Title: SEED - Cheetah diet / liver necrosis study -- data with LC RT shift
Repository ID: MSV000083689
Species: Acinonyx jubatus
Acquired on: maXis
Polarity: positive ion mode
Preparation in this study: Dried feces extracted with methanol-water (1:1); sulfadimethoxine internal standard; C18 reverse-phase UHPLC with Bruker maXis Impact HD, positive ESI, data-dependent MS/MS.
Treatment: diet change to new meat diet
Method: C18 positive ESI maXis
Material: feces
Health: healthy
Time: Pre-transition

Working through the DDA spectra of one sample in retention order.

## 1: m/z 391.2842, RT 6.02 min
  145.1011 (75) (C11H13+)
  147.1167 (20) (C11H15+)
  149.1324 (23) (C11H17+)
  199.1485 (28) (C15H19+)
  201.1637 (26) (C15H21+)
  213.1637 (20) (C16H21+)
  215.1791 (24) (C16H23+)
  309.2573 (100) (C23H33+ (loss of CH6O4))
  337.2520 (22) (C24H33O+ (loss of 3 H2O))
  355.2633 (47) (C24H35O2+ (loss of 2 H2O))
Interpretation: Level 2: 12-Ketolithocholic acid | C24H38O4 | [M+H]+ | CC(CCC(=O)O)C1CCC2C3CCC4CC(O)CCC4(C)C3CC(=O)C12C. Class: Lipids and lipid-like molecules > Steroids and steroid derivatives.

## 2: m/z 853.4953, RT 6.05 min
  109.0277 (45) (C6H5O2+)
  127.0384 (46) (C6H7O3+)
  169.0491 (60) (C8H9O4+)
  187.0601 (82) (C8H11O5+)
  229.0703 (30) (C10H13O6+)
  247.0811 (100) (C10H15O7+)
  248.0840 (15)
  421.3497 (18) (C23H49O6+)
  439.3569 (33) (C30H47O2+)
  457.3659 (21) (C30H49O3+)
Interpretation: Likely formula C45H72O15 ([M+H]+, ion C45H73O15+).

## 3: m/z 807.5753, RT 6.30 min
  357.2796 (15) (C24H37O2+)
  358.2831 (5)
  413.2677 (3)
  415.2826 (100)
  416.2860 (27)
  417.2885 (4)
  433.2931 (13)
  434.2957 (4)
  608.4192 (4)
  608.9224 (3)
Interpretation: Ion formula C48H80NaO8+; adduct and structure open. Class: Steroids and steroid derivatives.

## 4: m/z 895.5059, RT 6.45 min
  109.0278 (91) (C6H5O2+)
  127.0385 (35) (C6H7O3+)
  169.0490 (100) (C8H9O4+)
  170.0532 (12)
  229.0704 (71) (C10H13O6+)
  230.0732 (9)
  289.0918 (51) (C12H17O8+)
  421.3450 (16) (C30H45O+)
  439.3580 (31) (C30H47O2+)
  457.3647 (27)
Interpretation: Ion formula C47H75O16+; adduct and structure open. Class: Prenol lipids.

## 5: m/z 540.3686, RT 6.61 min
  120.0806 (53) (C8H10N+)
  166.0865 (100) (C9H12NO2+)
  167.0893 (12)
  215.1794 (13) (C16H23+)
  229.1577 (14) (C16H21O+)
  321.2574 (30) (C24H33+)
  339.2685 (43) (C24H35O+)
  340.2731 (12)
  504.3472 (46) (C33H46NO3+ (loss of 2 H2O))
  505.3495 (14)
Interpretation: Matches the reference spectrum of Phe-DCA. Formula C33H49NO5, ion [M+H]+, structure CC(CCC(=O)NC(Cc1ccccc1)C(=O)O)C1CCC2C3CCC4CC(O)CCC4(C)C3CC(O)C12C. Alternative with the same formula: Phenylalanine conjugated chenodeoxycholic acid (CC(CCC(=O)NC(Cc1ccccc1)C(=O)O)C1CCC2C3C(O)CC4CC(O)CCC4(C)C3CCC12C).

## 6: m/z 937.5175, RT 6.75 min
  109.0283 (67) (C6H5O2+)
  127.0371 (15)
  157.0465 (12)
  169.0496 (100) (C8H9O4+)
  170.0554 (7)
  211.0570 (8)
  229.0710 (40) (C10H13O6+)
  230.0770 (8)
  289.0882 (12)
  463.1442 (9) (C19H27O13+)
Interpretation: Ion formula C49H77O17+; adduct and structure open. Class: Prenol lipids.

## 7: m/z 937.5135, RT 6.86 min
  109.0281 (55) (C6H5O2+)
  127.0380 (6) (C6H7O3+)
  139.0390 (8) (C7H7O3+)
  169.0490 (100) (C8H9O4+)
  170.0538 (8)
  211.0612 (7)
  271.0814 (7) (C12H15O7+)
  331.1014 (29) (C14H19O9+)
  439.3567 (6) (C30H47O2+)
  457.3667 (7) (C30H49O3+)
Interpretation: Ion formula C49H77O17+; adduct and structure open. Class: Prenol lipids.

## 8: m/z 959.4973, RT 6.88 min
  109.0274 (2) (C6H5O2+)
  169.0482 (3) (C8H9O4+)
  170.0519 (1)
  332.1140 (1)
  485.1251 (1) (C19H26NaO13+)
  488.2446 (1)
  488.7443 (1)
  503.1369 (1)
  956.9860 (1)
  959.4984 (100) (C49H76NaO17+ (precursor))
Interpretation: Likely formula C49H76O17 ([M+Na]+, ion C49H76NaO17+). This ion alone may not settle the call.

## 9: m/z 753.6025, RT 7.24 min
  135.1154 (9)
  149.1328 (15) (C11H17+)
  177.1641 (12) (C13H21+)
  195.1365 (12)
  209.1532 (11) (C13H21O2+)
  263.2012 (10) (C17H27O2+)
  323.2722 (16) (C24H35+)
  341.2866 (17)
  359.2953 (100) (C24H39O2+)
  360.2965 (29)
Interpretation: Ion formula C48H81O6+; adduct and structure open. Class: Steroids and steroid derivatives.

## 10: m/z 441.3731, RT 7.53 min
  95.0854 (76) (C7H11+)
  121.1008 (68) (C9H13+)
  135.1169 (77) (C10H15+)
  149.1326 (68) (C11H17+)
  161.1326 (91) (C12H17+)
  163.1482 (100) (C12H19+)
  175.1481 (71) (C13H19+)
  203.1793 (93) (C15H23+)
  215.1797 (75) (C16H23+)
  229.1951 (80) (C17H25+)
Interpretation: C30H48O2, seen as [M+H]+. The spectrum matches Soyaspongenol C, CC1(C)C=CC2(C)CCC3(C)C(=CCC4C5(C)CCC(O)C(C)(CO)C5CCC43C)C2C1 (MSI level 2). Belongs to Lipids and lipid-like molecules > Prenol lipids.

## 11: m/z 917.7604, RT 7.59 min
  189.1644 (15) (C14H21+)
  191.1779 (14)
  215.1846 (13)
  233.1905 (18) (C16H25O+)
  247.2041 (19) (C17H27O+)
  423.3613 (63) (C30H47O+)
  424.3668 (27)
  441.3730 (100) (C30H49O2+)
  442.3732 (26)
  443.3847 (14)
Interpretation: Ion formula C60H101O6+; adduct and structure open.

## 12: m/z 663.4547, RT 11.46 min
  383.1413 (10) (C22H24O4P+)
  439.2046 (42)
  440.2063 (10)
  495.2670 (100) (C30H40O4P+)
  496.2692 (36)
  551.3295 (60) (C34H48O4P+)
  552.3335 (20)
  607.3915 (36) (C38H56O4P+ (loss of C4H8))
  608.3939 (19)
  663.4501 (12) (C42H64O4P+ (precursor))
Interpretation: [M+H]+, C42H63O4P, CC(C)(C)c1ccc(OP(=O)(Oc2ccc(C(C)(C)C)cc2C(C)(C)C)Oc2ccc(C(C)(C)C)cc2C(C)(C)C)c(C(C)(C)C)c1, Tris(2,4-di-tert-butylphenyl)phosphate [level 2]. Compound class: Organic phosphoric acids and derivatives.
